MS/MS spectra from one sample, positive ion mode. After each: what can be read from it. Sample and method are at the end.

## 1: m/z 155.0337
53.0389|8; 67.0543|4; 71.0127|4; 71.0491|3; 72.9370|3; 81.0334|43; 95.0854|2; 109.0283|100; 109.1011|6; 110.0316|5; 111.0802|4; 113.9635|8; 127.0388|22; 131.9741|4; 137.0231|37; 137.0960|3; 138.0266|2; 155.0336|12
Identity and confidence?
The ion is C7H7O4+. Retention time: 132 s.
Peak formulas, by exact mass: m/z 155.0336 precursor; m/z 137.0231 C7H5O3+ (H2O lost); m/z 127.0388 C6H7O3+ (CO lost); m/z 109.0283 C6H5O2+ (CH2O2 lost); m/z 81.0334 C5H5O+ (C2H2O3 lost); m/z 71.0127 C3H3O2+ (C4H4O2 lost); m/z 53.0389 C4H5+ (C3H2O4 lost)

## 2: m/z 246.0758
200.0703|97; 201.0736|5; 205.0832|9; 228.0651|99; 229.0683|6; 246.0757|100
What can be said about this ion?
Likely formula C13H11NO4 ([M+H]+, ion C13H12NO4+). Retention time: 139 s.
Peak formulas, by exact mass: m/z 246.0757 precursor; m/z 228.0651 C13H10NO3+ (H2O lost); m/z 200.0703 C12H10NO2+ (CH2O2 lost)

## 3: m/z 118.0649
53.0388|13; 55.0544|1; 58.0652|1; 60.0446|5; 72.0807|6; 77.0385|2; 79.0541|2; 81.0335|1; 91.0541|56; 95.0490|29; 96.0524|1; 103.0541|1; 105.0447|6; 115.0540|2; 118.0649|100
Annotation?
The ion is C8H8N+. Retention time: 147 s.
Peak formulas, by exact mass: m/z 118.0649 precursor; m/z 91.0541 C7H7+ (HCN lost); m/z 53.0388 C4H5+ (C4H3N lost)

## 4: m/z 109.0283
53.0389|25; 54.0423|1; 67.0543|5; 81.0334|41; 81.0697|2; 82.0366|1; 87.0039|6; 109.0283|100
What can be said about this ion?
The ion is C6H5O2+. Retention time: 135 s.
Ranked candidates: 0.27 1,4-benzoquinone, O=C1C=CC(=O)C=C1 as [M+H]+; 0.10 5-Hydroxymethyl-2-furancarboxaldehyde, O=Cc1ccc(CO)o1 as [M+H-H2O]+; 0.06 1,2-Benzoquinone, O=C1C=CC=CC1=O as [M+H]+; 0.57 something else
Peak formulas, by exact mass: m/z 109.0283 precursor; m/z 81.0334 C5H5O+ (CO lost); m/z 53.0389 C4H5+ (C2O2 lost)

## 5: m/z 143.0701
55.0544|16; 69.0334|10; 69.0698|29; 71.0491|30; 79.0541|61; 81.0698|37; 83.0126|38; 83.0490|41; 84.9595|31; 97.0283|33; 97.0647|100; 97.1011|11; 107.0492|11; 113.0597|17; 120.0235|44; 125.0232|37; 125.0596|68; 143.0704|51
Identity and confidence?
The ion is C7H11O3+. Retention time: 137 s.
Peak formulas, by exact mass: m/z 143.0704 precursor; m/z 125.0596 C7H9O2+ (H2O lost); m/z 113.0597 C6H9O2+ (CH2O lost); m/z 107.0492 C7H7O+ (2 H2O lost); m/z 97.0647 C6H9O+ (CH2O2 lost); m/z 97.0283 C5H5O2+ (C2H6O lost); m/z 83.0490 C5H7O+ (C2H4O2 lost); m/z 83.0126 C4H3O2+ (C3H8O lost); m/z 81.0698 C6H9+ (CH2O3 lost); m/z 79.0541 C6H7+ (CH2O2 + H2O lost); m/z 71.0491 C4H7O+ (C3H4O2 lost); m/z 69.0698 C5H9+ (C2H2O3 lost); m/z 69.0334 C4H5O+ (C3H6O2 lost); m/z 55.0544 C4H7+ (C3H4O3 lost)

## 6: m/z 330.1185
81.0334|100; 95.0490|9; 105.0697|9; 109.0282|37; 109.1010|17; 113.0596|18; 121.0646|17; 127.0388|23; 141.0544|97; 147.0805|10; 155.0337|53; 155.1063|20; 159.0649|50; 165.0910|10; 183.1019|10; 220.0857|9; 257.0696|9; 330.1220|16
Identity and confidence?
Likely formula C14H16O8 ([M+NH4]+, ion C14H20NO8+). Retention time: 143 s.
Peak formulas, by exact mass: m/z 183.1019 C10H15O3+ (C4H5NO5 lost); m/z 165.0910 C10H13O2+ (C4H7NO6 lost); m/z 159.0649 C7H11O4+ (C7H9NO4 lost); m/z 155.1063 C9H15O2+ (C5H5NO6 lost); m/z 155.0337 C7H7O4+ (C7H13NO4 lost); m/z 147.0805 C10H11O+ (C4H9NO7 lost); m/z 141.0544 C7H9O3+ (C7H11NO5 lost); m/z 127.0388 C6H7O3+; m/z 121.0646 C8H9O+; m/z 113.0596 C6H9O2+; m/z 109.1010 C8H13+; m/z 109.0282 C6H5O2+; m/z 105.0697 C8H9+; m/z 95.0490 C6H7O+; m/z 81.0334 C5H5O+

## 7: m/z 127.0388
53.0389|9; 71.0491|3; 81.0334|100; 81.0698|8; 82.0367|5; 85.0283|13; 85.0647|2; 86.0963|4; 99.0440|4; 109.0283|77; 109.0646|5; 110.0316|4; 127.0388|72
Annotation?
The ion is C6H7O3+. Retention time: 136 s.
Peak formulas, by exact mass: m/z 127.0388 precursor; m/z 109.0283 C6H5O2+ (H2O lost); m/z 85.0283 C4H5O2+ (C2H2O lost); m/z 81.0334 C5H5O+ (CH2O2 lost); m/z 53.0389 C4H5+ (C2H2O3 lost)

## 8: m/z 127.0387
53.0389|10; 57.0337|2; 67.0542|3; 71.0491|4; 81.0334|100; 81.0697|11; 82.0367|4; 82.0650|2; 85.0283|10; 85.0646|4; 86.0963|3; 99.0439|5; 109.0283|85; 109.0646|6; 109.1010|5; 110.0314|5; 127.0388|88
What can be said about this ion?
The ion is C6H7O3+. Retention time: 146 s.
Peak formulas, by exact mass: m/z 127.0388 precursor; m/z 109.0283 C6H5O2+ (H2O lost); m/z 99.0439 C5H7O2+ (CO lost); m/z 85.0283 C4H5O2+ (C2H2O lost); m/z 81.0334 C5H5O+ (CH2O2 lost); m/z 71.0491 C4H7O+ (C2O2 lost); m/z 53.0389 C4H5+ (C2H2O3 lost)

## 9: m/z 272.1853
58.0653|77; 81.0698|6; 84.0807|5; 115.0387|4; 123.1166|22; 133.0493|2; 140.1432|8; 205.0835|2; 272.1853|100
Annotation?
Likely formula C14H25NO4 ([M+H]+, ion C14H26NO4+). Likely class: Fatty Acyls. Retention time: 139 s.
Ranked candidates for C14H25NO4 [M+H]+: 0.25 COC(=O)CCC(=O)OC1CC(C)(C)NC(C)(C)C1; 0.23 CC1(C)CC(OC(=O)CCCC(=O)O)CC(C)(C)N1; 0.04 CC(CC(=O)OC1CC(C)(C)NC(C)(C)C1)C(=O)O; 0.48 something else
Peak formulas, by exact mass: m/z 272.1853 precursor; m/z 140.1432 C9H18N+ (C5H8O4 lost); m/z 123.1166 C9H15+ (C5H11NO4 lost); m/z 115.0387 C5H7O3+ (C9H19NO lost); m/z 84.0807 C5H10N+ (C9H16O4 lost); m/z 81.0698 C6H9+ (C8H17NO4 lost); m/z 58.0653 C3H8N+

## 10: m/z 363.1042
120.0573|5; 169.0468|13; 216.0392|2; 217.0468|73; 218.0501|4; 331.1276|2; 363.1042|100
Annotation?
Likely formula C16H20O8 ([M+Na]+, ion C16H20NaO8+). Retention time: 146 s.
Peak formulas, by exact mass: m/z 363.1042 precursor; m/z 217.0468 C10H10NaO4+ (C6H10O4 lost); m/z 169.0468 C6H10NaO4+ (C10H10O4 lost)

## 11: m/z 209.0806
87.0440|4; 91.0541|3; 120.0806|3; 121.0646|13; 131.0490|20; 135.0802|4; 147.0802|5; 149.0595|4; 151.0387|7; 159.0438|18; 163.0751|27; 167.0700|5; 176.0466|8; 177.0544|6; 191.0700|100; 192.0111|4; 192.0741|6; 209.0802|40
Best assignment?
Likely formula C11H12O4 ([M+H]+, ion C11H13O4+). Retention time: 140 s.
Peak formulas, by exact mass: m/z 209.0802 precursor; m/z 191.0700 C11H11O3+ (H2O lost); m/z 177.0544 C10H9O3+ (CH4O lost); m/z 167.0700 C9H11O3+ (C2H2O lost); m/z 163.0751 C10H11O2+ (CH2O2 lost); m/z 159.0438 C10H7O2+ (CH6O2 lost); m/z 151.0387 C8H7O3+ (C3H6O lost); m/z 149.0595 C9H9O2+ (C2H4O2 lost); m/z 147.0802 C10H11O+ (CH2O3 lost); m/z 135.0802 C9H11O+ (C2H2O3 lost); m/z 131.0490 C9H7O+ (C2H6O3 lost); m/z 121.0646 C8H9O+ (C3H4O3 lost)

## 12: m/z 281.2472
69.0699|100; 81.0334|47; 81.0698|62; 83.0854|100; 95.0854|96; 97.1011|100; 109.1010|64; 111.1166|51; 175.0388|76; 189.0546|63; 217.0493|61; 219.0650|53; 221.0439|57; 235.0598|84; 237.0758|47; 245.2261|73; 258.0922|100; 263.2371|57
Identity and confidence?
The ion is C18H33O2+. Retention time: 134 s.
Peak formulas, by exact mass: m/z 263.2371 C18H31O+ (H2O lost); m/z 245.2261 C18H29+ (2 H2O lost); m/z 111.1166 C8H15+ (C10H18O2 lost); m/z 109.1010 C8H13+ (C10H20O2 lost); m/z 97.1011 C7H13+ (C11H20O2 lost); m/z 95.0854 C7H11+ (C11H22O2 lost); m/z 83.0854 C6H11+ (C12H22O2 lost); m/z 81.0698 C6H9+; m/z 81.0334 C5H5O+; m/z 69.0699 C5H9+

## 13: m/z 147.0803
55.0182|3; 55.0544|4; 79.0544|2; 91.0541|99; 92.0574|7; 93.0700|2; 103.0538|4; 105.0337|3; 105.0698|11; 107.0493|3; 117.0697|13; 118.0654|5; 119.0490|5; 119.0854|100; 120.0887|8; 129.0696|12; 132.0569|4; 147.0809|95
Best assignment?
The ion is C10H11O+. Retention time: 138 s.
Peak formulas, by exact mass: m/z 147.0809 precursor; m/z 129.0696 C10H9+ (H2O lost); m/z 119.0854 C9H11+ (CO lost); m/z 119.0490 C8H7O+ (C2H4 lost); m/z 117.0697 C9H9+ (CH2O lost); m/z 105.0698 C8H9+ (C2H2O lost); m/z 103.0538 C8H7+ (C2H4O lost); m/z 91.0541 C7H7+ (C3H4O lost); m/z 55.0544 C4H7+ (C6H4O lost)

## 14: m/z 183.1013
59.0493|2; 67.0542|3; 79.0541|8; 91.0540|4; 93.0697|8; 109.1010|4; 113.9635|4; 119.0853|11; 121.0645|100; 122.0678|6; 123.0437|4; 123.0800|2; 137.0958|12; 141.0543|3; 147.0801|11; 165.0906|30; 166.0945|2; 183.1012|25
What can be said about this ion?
The ion is C10H15O3+. Retention time: 148 s.
Peak formulas, by exact mass: m/z 183.1012 precursor; m/z 165.0906 C10H13O2+ (H2O lost); m/z 147.0801 C10H11O+ (2 H2O lost); m/z 137.0958 C9H13O+ (CH2O2 lost); m/z 123.0437 C7H7O2+ (C3H8O lost); m/z 121.0645 C8H9O+ (C2H6O2 lost); m/z 119.0853 C9H11+ (CH2O2 + H2O lost); m/z 93.0697 C7H9+ (C3H6O3 lost); m/z 79.0541 C6H7+ (C4H8O3 lost)

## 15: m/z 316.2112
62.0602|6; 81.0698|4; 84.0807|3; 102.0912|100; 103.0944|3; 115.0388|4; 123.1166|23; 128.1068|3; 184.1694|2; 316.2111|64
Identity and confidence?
Likely formula C16H29NO5 ([M+H]+, ion C16H30NO5+). Likely class: Fatty Acyls. Retention time: 137 s.
Ranked candidates for C16H29NO5 [M+H]+: 0.11 COC(=O)CCC(=O)OCCN1C(C)(C)CC(O)CC1(C)C; 0.03 CC1(C)CC(OC(=O)CCCC(=O)O)CC(C)(C)N1CCO (in silico); 0.03 COC(=O)CCC(=O)OC1CC(C)(C)N(CCO)C(C)(C)C1 (in silico); 0.83 something else
Peak formulas, by exact mass: m/z 316.2111 precursor; m/z 123.1166 C9H15+ (C7H15NO5 lost); m/z 102.0912 C5H12NO+; m/z 81.0698 C6H9+; m/z 62.0602 C2H8NO+

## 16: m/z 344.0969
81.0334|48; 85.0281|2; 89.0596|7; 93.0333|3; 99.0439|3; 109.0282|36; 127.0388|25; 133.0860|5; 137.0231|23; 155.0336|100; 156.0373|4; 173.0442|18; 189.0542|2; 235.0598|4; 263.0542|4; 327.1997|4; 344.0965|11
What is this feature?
The ion is C14H18NO9+. Retention time: 146 s.
Peak formulas, by exact mass: m/z 344.0965 precursor; m/z 173.0442 C7H9O5+ (C7H9NO4 lost); m/z 155.0336 C7H7O4+ (C7H11NO5 lost); m/z 137.0231 C7H5O3+; m/z 133.0860 C6H13O3+; m/z 127.0388 C6H7O3+; m/z 109.0282 C6H5O2+; m/z 89.0596 C4H9O2+; m/z 81.0334 C5H5O+

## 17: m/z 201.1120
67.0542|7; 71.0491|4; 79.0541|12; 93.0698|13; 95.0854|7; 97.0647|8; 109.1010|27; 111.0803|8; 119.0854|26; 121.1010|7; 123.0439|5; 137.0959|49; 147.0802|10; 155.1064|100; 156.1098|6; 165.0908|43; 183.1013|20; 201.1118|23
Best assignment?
Level 3: related to the [M+H-H2O]+ ion of Sebacic acid, O=C(O)CCCCCCCCC(=O)O, with +O (+15.9949 Da). (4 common, 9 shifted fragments) Ion formula C10H17O4+. Reads as an extra oxygen (hydroxylated or oxidized form). The link is tentative. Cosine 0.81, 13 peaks. Retention time: 141 s.
Peak formulas, by exact mass: m/z 201.1118 precursor; m/z 183.1013 C10H15O3+ (H2O lost); m/z 165.0908 C10H13O2+ (2 H2O lost); m/z 155.1064 C9H15O2+ (CH2O2 lost); m/z 147.0802 C10H11O+ (3 H2O lost); m/z 137.0959 C9H13O+ (CH2O2 + H2O lost); m/z 121.1010 C9H13+ (CH4O4 lost); m/z 119.0854 C9H11+ (CH6O4 lost); m/z 111.0803 C7H11O+ (C3H6O3 lost); m/z 97.0647 C6H9O+ (C4H8O3 lost); m/z 95.0854 C7H11+ (C3H6O4 lost); m/z 93.0698 C7H9+ (C3H8O4 lost); m/z 79.0541 C6H7+ (C4H10O4 lost); m/z 67.0542 C5H7+ (C5H10O4 lost)

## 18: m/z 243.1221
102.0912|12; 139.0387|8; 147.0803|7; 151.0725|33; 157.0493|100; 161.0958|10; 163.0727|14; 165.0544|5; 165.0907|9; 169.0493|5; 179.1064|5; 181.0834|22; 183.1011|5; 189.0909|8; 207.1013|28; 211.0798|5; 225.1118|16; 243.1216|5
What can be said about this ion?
Likely formula C12H18O5 ([M+H]+, ion C12H19O5+). Retention time: 138 s.
Peak formulas, by exact mass: m/z 243.1216 precursor; m/z 225.1118 C12H17O4+ (H2O lost); m/z 207.1013 C12H15O3+ (2 H2O lost); m/z 189.0909 C12H13O2+ (3 H2O lost); m/z 183.1011 C10H15O3+ (C2H4O2 lost); m/z 179.1064 C11H15O2+ (CH2O2 + H2O lost); m/z 169.0493 C8H9O4+ (C4H10O lost); m/z 165.0907 C10H13O2+ (C2H6O3 lost); m/z 165.0544 C9H9O3+ (C3H10O2 lost); m/z 161.0958 C11H13O+ (CH6O4 lost); m/z 157.0493 C7H9O4+ (C5H10O lost); m/z 147.0803 C10H11O+ (C2H8O4 lost); m/z 139.0387 C7H7O3+ (C5H12O2 lost)

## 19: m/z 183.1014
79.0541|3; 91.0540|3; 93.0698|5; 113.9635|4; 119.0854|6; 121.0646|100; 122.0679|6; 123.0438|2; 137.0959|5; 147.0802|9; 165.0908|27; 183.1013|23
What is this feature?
The ion is C10H15O3+. Retention time: 138 s.
Peak formulas, by exact mass: m/z 183.1013 precursor; m/z 165.0908 C10H13O2+ (H2O lost); m/z 147.0802 C10H11O+ (2 H2O lost); m/z 137.0959 C9H13O+ (CH2O2 lost); m/z 121.0646 C8H9O+ (C2H6O2 lost); m/z 119.0854 C9H11+ (CH2O2 + H2O lost); m/z 93.0698 C7H9+ (C3H6O3 lost)

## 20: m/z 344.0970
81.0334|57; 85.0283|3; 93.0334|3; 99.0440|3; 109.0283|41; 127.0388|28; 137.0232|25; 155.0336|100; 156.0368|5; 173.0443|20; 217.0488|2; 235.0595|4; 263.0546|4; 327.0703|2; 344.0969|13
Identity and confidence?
The ion is C14H18NO9+. Retention time: 135 s.
Peak formulas, by exact mass: m/z 344.0969 precursor; m/z 235.0595 C12H11O5+ (C2H7NO4 lost); m/z 173.0443 C7H9O5+ (C7H9NO4 lost); m/z 155.0336 C7H7O4+ (C7H11NO5 lost); m/z 137.0232 C7H5O3+; m/z 127.0388 C6H7O3+; m/z 109.0283 C6H5O2+; m/z 81.0334 C5H5O+

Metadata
Species: Alternaria
Mass spectrometer: Q Exactive
Method: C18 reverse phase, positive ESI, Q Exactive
Time: 3 weeks
Material: fungal culture extract
Extract: ethyl acetate
Data set: Chemical and Genetic Fungal Diversity
